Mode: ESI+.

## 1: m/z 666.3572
104.108(781)
120.964(619)
206.005(634)
228.082(3430)
246.096(1471)
272.032(886)
290.039(2401) C8H14NNaO7P+
308.058(870)
326.057(1242)
341.302(3516)
342.307(630)
443.247(1242)
444.258(641)
461.263(10000)
462.264(2191)
504.303(690) C23H48NNaO7P+
630.320(1711)
630.340(1639)
631.319(671)
631.357(1006)
648.352(671)
666.359(3052) precursor
-> Likely formula C29H58NO12P ([M+Na]+, ion C29H58NNaO12P+). (p = 0.93). Eluted at 6.2 min.
Possible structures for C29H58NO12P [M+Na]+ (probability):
  CCCCCCCCCCCCCCCCCC(=O)OCC(O)COP(=O)(O)OCCNCC1(O)OCC(O)C(O)C1O 0.18
  CCCCCCCCCCCCCCCCCC(=O)OCC(O)COP(=O)(O)OCCNC1OC(CO)C(O)C(O)C1O (in silico) 0.13
  CCCCCCCCCCCCCCCCCC(=O)OC(CO)COP(=O)(O)OCCNCC1(O)OCC(O)C(O)C1O 0.06
  CCCCCCCCCCCCCCCCCC(=O)OCC(O)COP(=O)(O)OCCNC(C=O)C(O)C(O)C(O)CO (in silico) 0.03
  none of these 0.60

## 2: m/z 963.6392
216.067(1082)
310.305(1035)
341.303(10000) C21H41O3+
342.306(3030)
421.269(911)
464.309(2418)
465.310(551)
482.323(8354)
483.325(1794)
-> The ion is C46H97N2O14P2+. (p = 0.95). Eluted at 6.4 min.

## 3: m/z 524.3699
104.107(1420) C5H14NO+
124.997(590)
184.072(10000) C5H15NO4P+
185.079(1035)
341.305(674) C21H41O3+
524.370(677) precursor
-> Fragments are those of a lysophosphatidylcholine. Mass fits LPC 18:0, C26H54NO7P, as [M+H]+. Eluted at 6.9 min.

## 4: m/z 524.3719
104.107(2603) C5H14NO+
148.008(1205)
184.072(10000) C5H15NO4P+
185.077(438)
186.080(438)
252.877(742)
268.296(552)
341.303(654) C21H41O3+
486.264(577)
524.369(876) precursor
-> Lipid: LPC 18:0 (C26H54NO7P, [M+H]+). Branching and the place of the chain on the backbone are not determined. Eluted at 8.1 min.

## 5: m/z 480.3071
155.014(434)
265.253(653) C18H33O+
308.294(1941) C20H38NO+
339.288(10000) C21H39O3+
340.293(2460)
-> [M+H]+ of LPE 18:1, C23H46NO7P (rule-based lipid annotation). Double-bond position and branching are not determined. Eluted at 6.0 min.

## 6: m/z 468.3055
95.087(745)
105.069(981)
106.068(666)
108.062(659)
109.095(730)
133.100(1188)
135.000(659)
135.120(594)
140.067(1317)
145.086(637) C7H13O3+
149.131(916) C11H17+
160.108(601)
161.124(837)
173.133(959) C13H17+
175.149(737) C13H19+
187.150(673)
201.171(1432)
203.182(1790)
296.298(2083)
327.287(10000) C20H39O3+
328.254(945)
328.294(2979)
-> Lipid: LPE 17:0 (C22H46NO7P, [M+H]+). Eluted at 6.1 min.

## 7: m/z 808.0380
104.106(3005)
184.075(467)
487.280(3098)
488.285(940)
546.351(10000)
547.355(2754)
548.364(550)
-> No confident match or formula. Eluted at 6.4 min.

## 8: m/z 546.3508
104.106(2705) C5H14NO+
146.981(2030) C2H5NaO4P+
341.303(2113) C21H41O3+
342.306(514)
487.277(10000) C23H45NaO7P+
488.280(2800)
489.283(458)
546.350(1104) precursor
-> Lipid LPC 18:0 (C26H54NO7P, [M+Na]+), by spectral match. The spectrum gives chain length, not branching or attachment site. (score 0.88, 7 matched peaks) Possibly an in-source product of scan 7. Eluted at 6.4 min.

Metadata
Source given for the study: animalia
MS platform: maXis
Preparation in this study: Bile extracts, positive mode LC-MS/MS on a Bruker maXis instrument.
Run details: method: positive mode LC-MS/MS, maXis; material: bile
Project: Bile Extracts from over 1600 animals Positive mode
